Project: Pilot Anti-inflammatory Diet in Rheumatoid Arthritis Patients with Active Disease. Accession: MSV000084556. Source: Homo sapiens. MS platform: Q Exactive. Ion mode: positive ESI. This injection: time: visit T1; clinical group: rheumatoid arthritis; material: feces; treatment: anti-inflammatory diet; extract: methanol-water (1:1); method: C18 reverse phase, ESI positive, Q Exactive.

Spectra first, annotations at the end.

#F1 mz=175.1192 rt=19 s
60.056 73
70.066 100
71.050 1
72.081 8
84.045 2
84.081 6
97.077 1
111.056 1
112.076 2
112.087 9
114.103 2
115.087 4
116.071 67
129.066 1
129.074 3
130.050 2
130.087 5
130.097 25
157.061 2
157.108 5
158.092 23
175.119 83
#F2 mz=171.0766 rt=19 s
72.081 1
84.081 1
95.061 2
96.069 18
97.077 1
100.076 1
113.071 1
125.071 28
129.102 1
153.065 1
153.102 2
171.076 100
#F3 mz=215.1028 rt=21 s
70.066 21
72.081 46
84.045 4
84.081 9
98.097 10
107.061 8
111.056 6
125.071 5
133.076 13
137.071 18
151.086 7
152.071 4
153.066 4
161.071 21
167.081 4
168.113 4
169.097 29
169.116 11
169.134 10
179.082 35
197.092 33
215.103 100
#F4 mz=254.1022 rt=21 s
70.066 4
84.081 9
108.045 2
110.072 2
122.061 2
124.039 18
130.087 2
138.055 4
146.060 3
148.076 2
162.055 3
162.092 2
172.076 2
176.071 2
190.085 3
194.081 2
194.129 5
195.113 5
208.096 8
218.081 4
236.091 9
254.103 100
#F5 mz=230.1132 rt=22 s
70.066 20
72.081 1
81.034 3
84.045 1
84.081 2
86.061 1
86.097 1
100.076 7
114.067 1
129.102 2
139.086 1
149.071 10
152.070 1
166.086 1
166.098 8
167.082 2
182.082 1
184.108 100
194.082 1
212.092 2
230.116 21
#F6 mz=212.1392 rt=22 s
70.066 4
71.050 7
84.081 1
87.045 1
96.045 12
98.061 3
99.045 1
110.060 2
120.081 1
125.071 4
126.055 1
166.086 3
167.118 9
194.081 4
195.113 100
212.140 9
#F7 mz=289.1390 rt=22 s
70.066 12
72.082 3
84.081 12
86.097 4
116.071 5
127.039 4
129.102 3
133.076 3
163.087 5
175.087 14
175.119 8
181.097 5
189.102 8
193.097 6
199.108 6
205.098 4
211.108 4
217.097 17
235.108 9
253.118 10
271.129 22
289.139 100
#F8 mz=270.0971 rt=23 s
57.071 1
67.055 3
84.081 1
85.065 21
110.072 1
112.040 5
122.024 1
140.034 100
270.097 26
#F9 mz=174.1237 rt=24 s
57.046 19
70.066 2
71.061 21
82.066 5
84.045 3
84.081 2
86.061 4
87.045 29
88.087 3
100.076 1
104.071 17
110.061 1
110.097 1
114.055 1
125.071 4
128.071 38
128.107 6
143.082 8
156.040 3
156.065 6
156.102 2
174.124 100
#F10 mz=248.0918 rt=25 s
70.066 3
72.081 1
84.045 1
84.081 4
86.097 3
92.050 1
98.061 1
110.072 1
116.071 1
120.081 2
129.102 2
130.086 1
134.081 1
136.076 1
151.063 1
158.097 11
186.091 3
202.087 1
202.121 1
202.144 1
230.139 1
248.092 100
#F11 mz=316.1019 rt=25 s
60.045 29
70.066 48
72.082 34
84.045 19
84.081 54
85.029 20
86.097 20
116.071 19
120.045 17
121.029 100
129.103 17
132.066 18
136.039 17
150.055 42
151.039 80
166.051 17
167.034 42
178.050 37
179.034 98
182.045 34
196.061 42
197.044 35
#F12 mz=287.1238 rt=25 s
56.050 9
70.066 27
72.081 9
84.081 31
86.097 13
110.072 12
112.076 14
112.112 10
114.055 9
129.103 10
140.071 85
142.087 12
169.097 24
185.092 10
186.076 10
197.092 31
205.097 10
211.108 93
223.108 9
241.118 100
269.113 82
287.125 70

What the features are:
F1 (175.1192): Composition C6H15N4O2+; not identified further. Class: Carboxylic acids and derivatives.
Annotated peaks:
- 70.066 C4H8N+
- 72.081 C4H10N+
- 84.081 C5H10N+
- 112.087 C5H10N3+
- 115.087 C5H11N2O+
- 116.071 C5H10NO2+
- 130.097 C5H12N3O+
- 157.108 C6H13N4O+
- 158.092 C6H12N3O2+
- 175.119 precursor
F2 (171.0766): Composition C7H11N2O3+; not identified further. Class: Azoles.
Annotated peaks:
- 95.061 C5H7N2+
- 97.077 C5H9N2+
- 125.071 C6H9N2O+
- 171.076 precursor
F3 (215.1028): Composition C9H15N2O4+; not identified further.
Annotated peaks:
- 70.066 C4H8N+
- 72.081 C4H10N+
- 84.045 C4H6NO+
- 84.081 C5H10N+
- 98.097 C6H12N+
- 107.061 C6H7N2+
- 111.056 C5H7N2O+
- 125.071 C6H9N2O+
- 133.076 C8H9N2+
- 137.071 C7H9N2O+
- 151.086 C8H11N2O+
- 152.071 C8H10NO2+
- 153.066 C7H9N2O2+
- 161.071 C9H9N2O+
- 167.081 C8H11N2O2+
- 169.097 C8H13N2O2+
- 179.082 C9H11N2O2+
- 197.092 C9H13N2O3+
- 215.103 precursor
F4 (254.1022): Composition C12H16NO5+; not identified further.
Annotated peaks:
- 70.066 C4H8N+
- 84.081 C5H10N+
- 108.045 C6H6NO+
- 122.061 C7H8NO+
- 124.039 C6H6NO2+
- 130.087 C6H12NO2+
- 138.055 C7H8NO2+
- 146.060 C9H8NO+
- 148.076 C9H10NO+
- 162.055 C9H8NO2+
- 162.092 C10H12NO+
- 172.076 C11H10NO+
- 176.071 C10H10NO2+
- 194.081 C10H12NO3+
- 218.081 C12H12NO3+
- 236.091 C12H14NO4+
- 254.103 precursor
F5 (230.1132): Ion C9H16N3O4+, likely [M+H]+ of C9H15N3O4; structure open. Class: Carboxylic acids and derivatives. Estimated probability 0.89.
Annotated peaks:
- 70.066 C4H8N+
- 100.076 C5H10NO+
- 149.071 C8H9N2O+
- 166.098 C8H12N3O+
- 184.108 C8H14N3O2+
- 230.116 precursor
F6 (212.1392): Composition C10H18N3O2+; not identified further.
Candidates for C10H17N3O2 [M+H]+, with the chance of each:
- NCCCC1NC(=O)C2CCCN2C1=O, p=13%
- not listed, p=87%
Annotated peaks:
- 71.050 C4H7O+
- 96.045 C5H6NO+
- 125.071 C6H9N2O+
- 167.118 C9H15N2O+
- 195.113 C10H15N2O2+
- 212.140 precursor
F7 (289.1390): Ion C12H21N2O6+, likely [M+H]+ of C12H20N2O6; structure open. Class: Diazines.
Candidates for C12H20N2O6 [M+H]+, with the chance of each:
- 4-[6-(2,3,4-trihydroxybutyl)pyrazin-2-yl]butane-1,2,3-triol, OCC(O)C(O)Cc1cncc(CC(O)C(O)CO)n1, p=9%
- 4-[5-(2,3,4-trihydroxybutyl)pyrazin-2-yl]butane-1,2,3-triol, OCC(O)C(O)Cc1cnc(CC(O)C(O)CO)cn1 (in silico), p=8%
- 1-[5-(3,4-dihydroxybutyl)pyrazin-2-yl]butane-1,2,3,4-tetrol, OCC(O)CCc1cnc(C(O)C(O)C(O)CO)cn1, p=4%
- not listed, p=79%
Annotated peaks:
- 70.066 C4H8N+
- 72.082 C4H10N+
- 84.081 C5H10N+
- 86.097 C5H12N+
- 116.071 C5H10NO2+
- 127.039 C6H7O3+
- 129.102 C6H13N2O+
- 133.076 C8H9N2+
- 163.087 C9H11N2O+
- 175.087 C10H11N2O+
- 181.097 C9H13N2O2+
- 189.102 C11H13N2O+
- 193.097 C10H13N2O2+
- 199.108 C9H15N2O3+
- 205.098 C11H13N2O2+
- 211.108 C10H15N2O3+
- 217.097 C12H13N2O2+
- 235.108 C12H15N2O3+
- 253.118 C12H17N2O4+
- 271.129 C12H19N2O5+
- 289.139 precursor
F8 (270.0971): Ion C12H16NO6+, likely [M+H]+ of C12H15NO6; structure open. Class: Benzene and substituted derivatives.
Annotated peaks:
- 85.065 C5H9O+
- 112.040 C5H6NO2+
- 140.034 C6H6NO3+
- 270.097 precursor
F9 (174.1237): Ion C7H16N3O2+, likely [M+H]+ of C7H15N3O2; structure open. Class: Carboxylic acids and derivatives.
Candidates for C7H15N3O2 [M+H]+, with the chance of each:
- CN=C(NC)NCCCC(=O)O (in silico), p=22%
- not listed, p=78%
Annotated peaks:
- 57.046 C2H5N2+
- 70.066 C4H8N+
- 71.061 C3H7N2+
- 82.066 C5H8N+
- 84.045 C4H6NO+
- 84.081 C5H10N+
- 86.061 C4H8NO+
- 87.045 C4H7O2+
- 88.087 C3H10N3+
- 104.071 C4H10NO2+
- 125.071 C6H9N2O+
- 128.071 C6H10NO2+
- 143.082 C6H11N2O2+
- 174.124 precursor
F10 (248.0918): Ion formula probably C13H14NO4+.
Annotated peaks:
- 70.066 C4H8N+
- 84.045 C4H6NO+
- 84.081 C5H10N+
- 92.050 C6H6N+
- 98.061 C5H8NO+
- 116.071 C5H10NO2+
- 120.081 C8H10N+
- 136.076 C8H10NO+
- 158.097 C11H12N+
- 202.087 C12H12NO2+
- 248.092 precursor
F11 (316.1019): Ion formula probably C13H18NO8+. Estimated probability 0.76.
Candidates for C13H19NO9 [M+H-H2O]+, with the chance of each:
- 5-N-Acetyl-9-O-acetyl-2-deoxy-2,3-didehydro-neuraminic acid, CC(=O)NC1C(O)C=C(C(=O)O)OC1C(O)C(O)COC(C)=O, p=12%
- not listed, p=88%
Annotated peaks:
- 60.045 C2H6NO+
- 70.066 C4H8N+
- 72.082 C4H10N+
- 84.045 C4H6NO+
- 84.081 C5H10N+
- 85.029 C4H5O2+
- 86.097 C5H12N+
- 116.071 C5H10NO2+
- 120.045 C7H6NO+
- 121.029 C7H5O2+
- 132.066 C5H10NO3+
- 136.039 C7H6NO2+
- 150.055 C8H8NO2+
- 151.039 C8H7O3+
- 166.051 C8H8NO3+
- 167.034 C8H7O4+
- 178.050 C9H8NO3+
- 179.034 C9H7O4+
- 182.045 C8H8NO4+
- 196.061 C9H10NO4+
- 197.044 C9H9O5+
F12 (287.1238): Ion C12H19N2O6+, likely [M+H]+ of C12H18N2O6; structure open.
Annotated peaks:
- 56.050 C3H6N+
- 70.066 C4H8N+
- 72.081 C4H10N+
- 84.081 C5H10N+
- 86.097 C5H12N+
- 112.076 C6H10NO+
- 112.112 C7H14N+
- 114.055 C5H8NO2+
- 129.103 C6H13N2O+
- 140.071 C7H10NO2+
- 142.087 C7H12NO2+
- 169.097 C8H13N2O2+
- 185.092 C8H13N2O3+
- 186.076 C8H12NO4+
- 197.092 C9H13N2O3+
- 205.097 C11H13N2O2+
- 211.108 C10H15N2O3+
- 223.108 C11H15N2O3+
- 241.118 C11H17N2O4+
- 269.113 C12H17N2O5+
- 287.125 precursor
